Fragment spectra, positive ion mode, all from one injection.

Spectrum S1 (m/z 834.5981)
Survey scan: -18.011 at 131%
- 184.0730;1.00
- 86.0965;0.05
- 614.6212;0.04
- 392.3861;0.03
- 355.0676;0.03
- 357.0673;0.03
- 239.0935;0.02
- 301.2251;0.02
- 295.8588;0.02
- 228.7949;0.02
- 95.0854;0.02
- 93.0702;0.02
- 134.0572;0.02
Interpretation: [M+H]+ of PC 40:6, C48H84NO8P (rule-based lipid annotation). Observed at 13.0 min. CE 25.
Peaks: m/z 86.0965 C5H12N+; m/z 184.0730 C5H15NO4P+

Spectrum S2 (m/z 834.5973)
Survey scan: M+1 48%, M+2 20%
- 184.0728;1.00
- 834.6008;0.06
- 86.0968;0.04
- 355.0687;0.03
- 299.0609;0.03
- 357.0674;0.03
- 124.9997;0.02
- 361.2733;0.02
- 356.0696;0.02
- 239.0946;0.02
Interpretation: Level 3: PC 40:6 | C48H84NO8P | [M+H]+. Observed at 12.9 min. CE 25.
Peaks: m/z 86.0968 C5H12N+; m/z 184.0728 C5H15NO4P+; m/z 834.6008 C48H85NO8P+ precursor

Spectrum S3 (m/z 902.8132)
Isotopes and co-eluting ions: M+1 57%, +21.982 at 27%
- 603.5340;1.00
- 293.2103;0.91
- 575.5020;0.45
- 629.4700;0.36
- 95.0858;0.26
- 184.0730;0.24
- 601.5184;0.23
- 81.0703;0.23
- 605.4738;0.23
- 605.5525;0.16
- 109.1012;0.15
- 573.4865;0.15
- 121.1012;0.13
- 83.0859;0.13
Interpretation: Lipid: TG 54:3 (C57H104O6, [M+NH4]+). Observed at 13.2 min. CE 25.
Peaks: m/z 81.0703 C6H9+; m/z 83.0859 C6H11+; m/z 95.0858 C7H11+; m/z 109.1012 C8H13+; m/z 121.1012 C9H13+; m/z 293.2103 C18H29O3+; m/z 573.4865 C37H65O4+; m/z 575.5020 C37H67O4+; m/z 601.5184 C39H69O4+; m/z 603.5340 C39H71O4+; m/z 605.5525 C39H73O4+

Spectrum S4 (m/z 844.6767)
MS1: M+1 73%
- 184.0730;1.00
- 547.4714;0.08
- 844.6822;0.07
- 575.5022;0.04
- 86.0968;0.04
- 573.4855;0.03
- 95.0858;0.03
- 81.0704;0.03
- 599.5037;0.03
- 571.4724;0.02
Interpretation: Fragments are those of a phosphatidylcholine. Mass fits PC 40:1, C48H94NO8P, as [M+H]+. Observed at 13.1 min. CE 25.
Peaks: m/z 86.0968 C5H12N+; m/z 184.0730 C5H15NO4P+; m/z 547.4714 C35H63O4+; m/z 575.5022 C37H67O4+; m/z 844.6822 C48H95NO8P+ precursor

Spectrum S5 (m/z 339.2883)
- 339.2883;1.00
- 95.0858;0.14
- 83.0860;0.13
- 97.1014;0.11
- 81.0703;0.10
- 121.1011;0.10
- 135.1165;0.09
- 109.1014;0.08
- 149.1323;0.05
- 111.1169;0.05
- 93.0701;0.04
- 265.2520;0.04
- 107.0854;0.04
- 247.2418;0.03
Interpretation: The ion is C21H39O3+. Possibly formed in the source. Observed at 13.0 min. CE 25.
Peaks: m/z 81.0703 C6H9+; m/z 83.0860 C6H11+; m/z 93.0701 C7H9+; m/z 95.0858 C7H11+; m/z 97.1014 C7H13+; m/z 107.0854 C8H11+; m/z 109.1014 C8H13+; m/z 111.1169 C8H15+; m/z 121.1011 C9H13+; m/z 135.1165 C10H15+; m/z 149.1323 C11H17+; m/z 247.2418 C18H31+ loss of C3H8O3; m/z 265.2520 C18H33O+ loss of C3H6O2; m/z 339.2883 C21H39O3+ precursor

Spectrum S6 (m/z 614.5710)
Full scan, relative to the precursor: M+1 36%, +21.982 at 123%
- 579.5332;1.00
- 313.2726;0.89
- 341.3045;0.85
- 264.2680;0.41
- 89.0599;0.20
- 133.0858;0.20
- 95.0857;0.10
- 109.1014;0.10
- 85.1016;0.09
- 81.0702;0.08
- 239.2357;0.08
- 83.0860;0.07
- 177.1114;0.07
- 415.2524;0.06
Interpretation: The ion is C37H76NO5+. Observed at 13.1 min. CE 25.
Peaks: m/z 81.0702 C6H9+; m/z 83.0860 C6H11+; m/z 85.1016 C6H13+; m/z 95.0857 C7H11+; m/z 109.1014 C8H13+; m/z 264.2680 C18H34N+; m/z 341.3045 C21H41O3+; m/z 579.5332 C37H71O4+ loss of H2O + NH3

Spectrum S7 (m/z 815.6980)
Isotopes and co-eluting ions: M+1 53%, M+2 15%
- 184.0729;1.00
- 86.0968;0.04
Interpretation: [M+H]+ of SM 42:1;O2, C47H95N2O6P. Observed at 13.1 min. CE 25.
Peaks: m/z 184.0729 C5H15NO4P+

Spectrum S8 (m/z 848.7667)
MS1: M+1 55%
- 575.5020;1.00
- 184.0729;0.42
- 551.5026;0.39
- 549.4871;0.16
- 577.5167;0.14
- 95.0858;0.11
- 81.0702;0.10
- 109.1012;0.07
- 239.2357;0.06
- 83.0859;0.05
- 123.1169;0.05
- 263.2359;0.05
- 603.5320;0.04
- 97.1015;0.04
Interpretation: Lipid: TG 50:2 (C53H98O6, [M+NH4]+). Observed at 13.1 min. CE 25.
Peaks: m/z 81.0702 C6H9+; m/z 83.0859 C6H11+; m/z 95.0858 C7H11+; m/z 97.1015 C7H13+; m/z 109.1012 C8H13+; m/z 123.1169 C9H15+; m/z 549.4871 C35H65O4+; m/z 551.5026 C35H67O4+; m/z 575.5020 C37H67O4+

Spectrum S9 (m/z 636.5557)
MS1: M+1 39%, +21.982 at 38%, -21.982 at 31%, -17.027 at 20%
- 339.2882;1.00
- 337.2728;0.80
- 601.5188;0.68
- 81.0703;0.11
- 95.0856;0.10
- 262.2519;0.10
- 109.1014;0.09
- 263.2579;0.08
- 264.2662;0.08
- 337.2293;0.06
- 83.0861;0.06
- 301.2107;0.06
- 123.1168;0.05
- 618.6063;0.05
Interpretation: DG 18:1_18:2, C39H70O5, [M+NH4]+; diacylglycerol by its class-specific fragments. Observed at 13.0 min. CE 25.
Peaks: m/z 81.0703 C6H9+; m/z 83.0861 C6H11+; m/z 95.0856 C7H11+; m/z 109.1014 C8H13+; m/z 123.1168 C9H15+; m/z 337.2728 C21H37O3+; m/z 601.5188 C39H69O4+ loss of H2O + NH3

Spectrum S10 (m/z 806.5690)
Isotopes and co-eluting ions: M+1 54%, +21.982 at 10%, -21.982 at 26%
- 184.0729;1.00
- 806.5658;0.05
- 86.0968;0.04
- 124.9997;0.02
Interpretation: [M+H]+ of PC 38:6, C46H80NO8P. Observed at 13.1 min. CE 25.
Peaks: m/z 86.0968 C5H12N+; m/z 184.0729 C5H15NO4P+; m/z 806.5658 C46H81NO8P+ precursor

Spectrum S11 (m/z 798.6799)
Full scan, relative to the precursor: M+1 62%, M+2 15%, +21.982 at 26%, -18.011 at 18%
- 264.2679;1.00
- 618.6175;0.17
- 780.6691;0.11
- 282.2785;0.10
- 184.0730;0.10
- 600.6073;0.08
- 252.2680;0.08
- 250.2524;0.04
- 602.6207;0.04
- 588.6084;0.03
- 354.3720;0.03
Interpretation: Head-group and chain ions give hexosylceramide: HexCer 18:1;O2/23:0, C47H91NO8, [M+H]+. Double-bond positions are not determined. Observed at 13.0 min. CE 25.
Peaks: m/z 250.2524 C17H32N+; m/z 252.2680 C17H34N+; m/z 264.2679 C18H34N+; m/z 282.2785 C18H36NO+; m/z 600.6073 C41H78NO+; m/z 618.6175 C41H80NO2+; m/z 780.6691 C47H90NO7+ loss of H2O

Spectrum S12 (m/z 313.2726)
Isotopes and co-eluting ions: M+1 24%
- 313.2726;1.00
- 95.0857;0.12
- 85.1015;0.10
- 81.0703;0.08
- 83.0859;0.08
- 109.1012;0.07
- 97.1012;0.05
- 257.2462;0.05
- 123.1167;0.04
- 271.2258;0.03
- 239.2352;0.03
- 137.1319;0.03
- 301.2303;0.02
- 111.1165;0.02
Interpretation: The ion is C19H37O3+. Possibly formed in the source. Observed at 13.0 min. CE 25.
Peaks: m/z 81.0703 C6H9+; m/z 83.0859 C6H11+; m/z 85.1015 C6H13+; m/z 95.0857 C7H11+; m/z 97.1012 C7H13+; m/z 109.1012 C8H13+; m/z 111.1165 C8H15+; m/z 123.1167 C9H15+; m/z 137.1319 C10H17+; m/z 313.2726 C19H37O3+ precursor

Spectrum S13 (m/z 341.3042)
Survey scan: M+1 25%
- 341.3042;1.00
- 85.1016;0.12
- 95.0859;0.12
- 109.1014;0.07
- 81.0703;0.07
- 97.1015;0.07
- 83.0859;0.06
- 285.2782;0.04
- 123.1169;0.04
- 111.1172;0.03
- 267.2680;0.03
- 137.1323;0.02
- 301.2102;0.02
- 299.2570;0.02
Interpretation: The ion is C21H41O3+. Possibly formed in the source. Observed at 13.0 min. CE 25.
Peaks: m/z 81.0703 C6H9+; m/z 83.0859 C6H11+; m/z 85.1016 C6H13+; m/z 95.0859 C7H11+; m/z 97.1015 C7H13+; m/z 109.1014 C8H13+; m/z 111.1172 C8H15+; m/z 123.1169 C9H15+; m/z 137.1323 C10H17+; m/z 267.2680 C18H35O+ loss of C3H6O2; m/z 285.2782 C18H37O2+ loss of C3H4O; m/z 341.3042 C21H41O3+ precursor

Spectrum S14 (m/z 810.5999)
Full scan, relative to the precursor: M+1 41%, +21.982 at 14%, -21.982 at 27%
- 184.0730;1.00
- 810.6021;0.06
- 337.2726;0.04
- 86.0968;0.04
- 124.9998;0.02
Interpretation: PC 38:4, C46H84NO8P, [M+H]+; phosphatidylcholine by its class-specific fragments. Observed at 13.0 min. CE 25.
Peaks: m/z 184.0730 C5H15NO4P+; m/z 810.6021 C46H85NO8P+ precursor

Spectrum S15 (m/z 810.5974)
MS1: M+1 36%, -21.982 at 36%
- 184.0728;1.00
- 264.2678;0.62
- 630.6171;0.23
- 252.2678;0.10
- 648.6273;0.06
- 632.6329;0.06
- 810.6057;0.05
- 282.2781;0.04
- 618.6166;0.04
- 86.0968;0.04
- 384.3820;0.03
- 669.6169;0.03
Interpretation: Lipid: PC 38:4 (C46H84NO8P, [M+H]+). Observed at 13.1 min. CE 25.
Peaks: m/z 184.0728 C5H15NO4P+; m/z 630.6171 C42H80NO2+; m/z 632.6329 C42H82NO2+; m/z 648.6273 C42H82NO3+; m/z 810.6057 C46H85NO8P+ precursor

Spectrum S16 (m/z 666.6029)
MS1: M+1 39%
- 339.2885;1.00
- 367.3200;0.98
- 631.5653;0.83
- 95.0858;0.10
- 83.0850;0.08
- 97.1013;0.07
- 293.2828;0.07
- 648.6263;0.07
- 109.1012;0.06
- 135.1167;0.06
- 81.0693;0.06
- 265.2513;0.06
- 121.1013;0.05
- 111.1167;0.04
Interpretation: Fragments are those of a diacylglycerol. Mass fits DG 18:1_20:1, C41H76O5, as [M+NH4]+. Observed at 13.0 min. CE 25.
Peaks: m/z 81.0693 C6H9+; m/z 83.0850 C6H11+; m/z 95.0858 C7H11+; m/z 97.1013 C7H13+; m/z 109.1012 C8H13+; m/z 111.1167 C8H15+; m/z 121.1013 C9H13+; m/z 135.1167 C10H15+; m/z 339.2885 C21H39O3+; m/z 367.3200 C23H43O3+; m/z 631.5653 C41H75O4+ loss of H2O + NH3

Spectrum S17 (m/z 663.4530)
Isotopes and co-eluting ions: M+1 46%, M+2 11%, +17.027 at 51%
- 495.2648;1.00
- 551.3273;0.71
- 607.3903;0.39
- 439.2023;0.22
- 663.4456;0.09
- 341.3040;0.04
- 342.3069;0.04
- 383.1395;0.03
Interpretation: Tris(2,4-di-tert-butylphenyl)phosphate, C42H63O4P, [M+H]+, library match (level 2). SMILES CC(C)(C)c1ccc(OP(=O)(Oc2ccc(C(C)(C)C)cc2C(C)(C)C)Oc2ccc(C(C)(C)C)cc2C(C)(C)C)c(C(C)(C)C)c1. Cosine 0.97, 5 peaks. Observed at 13.0 min. CE 25.
Peaks: m/z 439.2023 C26H32O4P+; m/z 495.2648 C30H40O4P+; m/z 551.3273 C34H48O4P+; m/z 607.3903 C38H56O4P+ loss of C4H8

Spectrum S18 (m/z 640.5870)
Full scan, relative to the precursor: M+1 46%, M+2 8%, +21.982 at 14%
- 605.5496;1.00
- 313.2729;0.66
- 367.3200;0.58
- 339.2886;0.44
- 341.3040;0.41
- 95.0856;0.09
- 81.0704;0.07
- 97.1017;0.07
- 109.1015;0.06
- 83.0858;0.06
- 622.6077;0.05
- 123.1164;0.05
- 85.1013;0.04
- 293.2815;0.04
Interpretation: Lipid: DG 36:1 (C39H74O5, [M+NH4]+). Observed at 13.0 min. CE 25.
Peaks: m/z 81.0704 C6H9+; m/z 83.0858 C6H11+; m/z 95.0856 C7H11+; m/z 97.1017 C7H13+; m/z 109.1015 C8H13+; m/z 123.1164 C9H15+; m/z 313.2729 C19H37O3+; m/z 339.2886 C21H39O3+; m/z 367.3200 C23H43O3+; m/z 605.5496 C39H73O4+ loss of H2O + NH3

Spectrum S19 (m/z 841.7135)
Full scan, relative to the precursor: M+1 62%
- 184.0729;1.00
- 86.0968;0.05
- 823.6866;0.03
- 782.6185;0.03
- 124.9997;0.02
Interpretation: [M+H]+ of SM 44:2;O2, C49H97N2O6P (rule-based lipid annotation). Observed at 13.0 min. CE 25.
Peaks: m/z 86.0968 C5H12N+; m/z 184.0729 C5H15NO4P+

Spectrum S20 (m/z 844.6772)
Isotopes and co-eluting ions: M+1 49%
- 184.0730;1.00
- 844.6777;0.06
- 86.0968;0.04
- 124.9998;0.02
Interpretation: Ion C48H95NO8P+, likely [M+H]+ of C48H94NO8P; structure open. Observed at 13.0 min. CE 25.
Peaks: m/z 86.0968 C5H12N+; m/z 184.0730 C5H15NO4P+; m/z 844.6777 C48H95NO8P+ precursor

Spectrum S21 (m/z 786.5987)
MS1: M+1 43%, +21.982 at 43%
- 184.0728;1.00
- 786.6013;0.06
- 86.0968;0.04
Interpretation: The ion is C44H85NO8P+. Class: Glycerophospholipids. Observed at 13.1 min. CE 25.
Peaks: m/z 184.0728 C5H15NO4P+; m/z 786.6013 C44H85NO8P+ precursor

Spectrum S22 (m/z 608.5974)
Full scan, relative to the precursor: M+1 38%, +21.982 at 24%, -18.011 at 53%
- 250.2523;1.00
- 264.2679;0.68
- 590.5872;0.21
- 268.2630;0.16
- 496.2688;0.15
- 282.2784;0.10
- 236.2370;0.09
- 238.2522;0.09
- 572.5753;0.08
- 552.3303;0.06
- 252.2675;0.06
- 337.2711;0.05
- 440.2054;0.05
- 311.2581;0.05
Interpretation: Cer 39:1;O2, C39H77NO3, [M+H]+; ceramide by its class-specific fragments. Observed at 13.0 min. CE 25.
Peaks: m/z 236.2370 C16H30N+; m/z 250.2523 C17H32N+; m/z 264.2679 C18H34N+; m/z 268.2630 C17H34NO+; m/z 282.2784 C18H36NO+; m/z 311.2581 C19H35O3+; m/z 572.5753 C39H74NO+ loss of 2 H2O; m/z 590.5872 C39H76NO2+ loss of H2O

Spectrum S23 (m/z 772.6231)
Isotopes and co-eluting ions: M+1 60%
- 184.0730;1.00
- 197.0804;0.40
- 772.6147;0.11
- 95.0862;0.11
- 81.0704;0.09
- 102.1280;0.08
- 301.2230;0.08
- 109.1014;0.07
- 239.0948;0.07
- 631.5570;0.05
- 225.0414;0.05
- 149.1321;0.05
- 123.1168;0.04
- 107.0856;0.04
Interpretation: [M+H]+ of PC O-36:2, C44H86NO7P (rule-based lipid annotation). Observed at 13.1 min. CE 25.
Peaks: m/z 81.0704 C6H9+; m/z 95.0862 C7H11+; m/z 102.1280 C6H16N+; m/z 107.0856 C8H11+; m/z 109.1014 C8H13+; m/z 123.1168 C9H15+; m/z 149.1321 C11H17+; m/z 184.0730 C5H15NO4P+; m/z 197.0804 C10H13O4+; m/z 772.6147 C44H87NO7P+ precursor

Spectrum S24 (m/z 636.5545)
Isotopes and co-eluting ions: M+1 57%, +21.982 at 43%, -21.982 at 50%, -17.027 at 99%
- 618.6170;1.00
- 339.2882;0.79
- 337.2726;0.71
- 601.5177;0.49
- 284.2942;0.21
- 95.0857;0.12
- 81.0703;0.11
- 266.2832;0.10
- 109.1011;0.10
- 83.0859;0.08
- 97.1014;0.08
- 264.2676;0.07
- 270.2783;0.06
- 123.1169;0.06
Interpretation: Precursor ion composition C39H74NO5+; no structure assigned. Observed at 13.2 min. CE 25.
Peaks: m/z 81.0703 C6H9+; m/z 83.0859 C6H11+; m/z 95.0857 C7H11+; m/z 97.1014 C7H13+; m/z 109.1011 C8H13+; m/z 123.1169 C9H15+; m/z 284.2942 C18H38NO+; m/z 601.5177 C39H69O4+ loss of H2O + NH3

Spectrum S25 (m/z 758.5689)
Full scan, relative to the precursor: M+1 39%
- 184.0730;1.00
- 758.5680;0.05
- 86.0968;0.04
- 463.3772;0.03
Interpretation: Lipid: PC 34:2 (C42H80NO8P, [M+H]+). Observed at 13.0 min. CE 25.
Peaks: m/z 184.0730 C5H15NO4P+; m/z 758.5680 C42H81NO8P+ precursor

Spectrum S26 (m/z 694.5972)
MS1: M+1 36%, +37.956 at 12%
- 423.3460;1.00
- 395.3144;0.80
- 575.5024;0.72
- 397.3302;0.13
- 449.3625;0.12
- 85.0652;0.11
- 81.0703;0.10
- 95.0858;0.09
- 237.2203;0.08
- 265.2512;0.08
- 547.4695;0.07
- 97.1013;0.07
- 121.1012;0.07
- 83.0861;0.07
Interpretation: triacylglycerol; TG 39:2; C42H76O6; [M+NH4]+. Observed at 13.0 min. CE 25.
Peaks: m/z 81.0703 C6H9+; m/z 83.0861 C6H11+; m/z 85.0652 C5H9O+; m/z 95.0858 C7H11+; m/z 97.1013 C7H13+; m/z 121.1012 C9H13+; m/z 397.3302 C24H45O4+; m/z 423.3460 C26H47O4+; m/z 449.3625 C28H49O4+; m/z 575.5024 C37H67O4+

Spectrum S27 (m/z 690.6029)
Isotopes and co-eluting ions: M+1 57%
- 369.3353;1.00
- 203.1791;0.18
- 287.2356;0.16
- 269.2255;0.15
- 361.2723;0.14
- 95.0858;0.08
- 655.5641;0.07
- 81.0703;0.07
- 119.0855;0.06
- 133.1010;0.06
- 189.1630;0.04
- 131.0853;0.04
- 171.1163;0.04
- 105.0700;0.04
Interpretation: [M+NH4]+ of DG 20:0_20:4, C43H76O5 (rule-based lipid annotation). Double-bond positions are not determined. Observed at 13.1 min. CE 25.
Peaks: m/z 81.0703 C6H9+; m/z 95.0858 C7H11+; m/z 105.0700 C8H9+; m/z 119.0855 C9H11+; m/z 131.0853 C10H11+; m/z 133.1010 C10H13+; m/z 171.1163 C13H15+; m/z 203.1791 C15H23+; m/z 369.3353 C23H45O3+; m/z 655.5641 C43H75O4+ loss of H2O + NH3

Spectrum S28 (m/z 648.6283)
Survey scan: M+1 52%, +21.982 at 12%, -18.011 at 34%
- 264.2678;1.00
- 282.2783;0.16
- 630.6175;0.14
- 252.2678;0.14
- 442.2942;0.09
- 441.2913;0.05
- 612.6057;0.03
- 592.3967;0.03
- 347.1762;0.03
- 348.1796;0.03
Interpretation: Head-group and chain ions give ceramide: Cer 18:1;O2/24:1, C42H81NO3, [M+H]+. Observed at 13.1 min. CE 25.
Peaks: m/z 630.6175 C42H80NO2+ loss of H2O

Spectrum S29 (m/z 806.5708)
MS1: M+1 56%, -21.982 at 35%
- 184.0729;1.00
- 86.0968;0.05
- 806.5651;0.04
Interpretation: [M+H]+ of PC 38:6, C46H80NO8P. Observed at 13.0 min. CE 25.
Peaks: m/z 86.0968 C5H12N+; m/z 184.0729 C5H15NO4P+; m/z 806.5651 C46H81NO8P+ precursor

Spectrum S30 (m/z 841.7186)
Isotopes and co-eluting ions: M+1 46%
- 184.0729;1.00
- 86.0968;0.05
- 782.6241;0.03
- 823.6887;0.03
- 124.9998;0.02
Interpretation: [M+H]+ of SM 44:2;O2, C49H97N2O6P. Observed at 13.1 min. CE 25.
Peaks: m/z 86.0968 C5H12N+; m/z 184.0729 C5H15NO4P+

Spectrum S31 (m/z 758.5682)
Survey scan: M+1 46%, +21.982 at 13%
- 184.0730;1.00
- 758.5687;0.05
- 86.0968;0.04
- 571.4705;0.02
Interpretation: PC 34:2, C42H80NO8P, [M+H]+; phosphatidylcholine by its class-specific fragments. Only the total of carbons and double bonds is known. Observed at 13.1 min. CE 25.
Peaks: m/z 184.0730 C5H15NO4P+; m/z 758.5687 C42H81NO8P+ precursor

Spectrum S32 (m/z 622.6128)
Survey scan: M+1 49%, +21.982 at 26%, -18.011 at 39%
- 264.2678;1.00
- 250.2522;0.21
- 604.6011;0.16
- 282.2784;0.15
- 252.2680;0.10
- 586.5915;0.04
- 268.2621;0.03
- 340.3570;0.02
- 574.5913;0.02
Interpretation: [M+H]+ of Cer 18:1;O2/22:0, C40H79NO3 (rule-based lipid annotation). Observed at 13.2 min. CE 25.
Peaks: m/z 252.2680 C17H34N+; m/z 264.2678 C18H34N+; m/z 282.2784 C18H36NO+; m/z 586.5915 C40H76NO+ loss of 2 H2O; m/z 604.6011 C40H78NO2+ loss of H2O

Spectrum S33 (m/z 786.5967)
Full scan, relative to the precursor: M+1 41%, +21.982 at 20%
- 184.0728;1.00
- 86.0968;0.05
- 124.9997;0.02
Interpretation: The ion is C44H85NO8P+. Observed at 13.0 min. CE 25.
Peaks: m/z 86.0968 C5H12N+; m/z 184.0728 C5H15NO4P+

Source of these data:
MS platform: Thermo Q Exactive Plus Orbitrap
Run type: pooled QC
Method: positive mode, reversed phase C18
Sample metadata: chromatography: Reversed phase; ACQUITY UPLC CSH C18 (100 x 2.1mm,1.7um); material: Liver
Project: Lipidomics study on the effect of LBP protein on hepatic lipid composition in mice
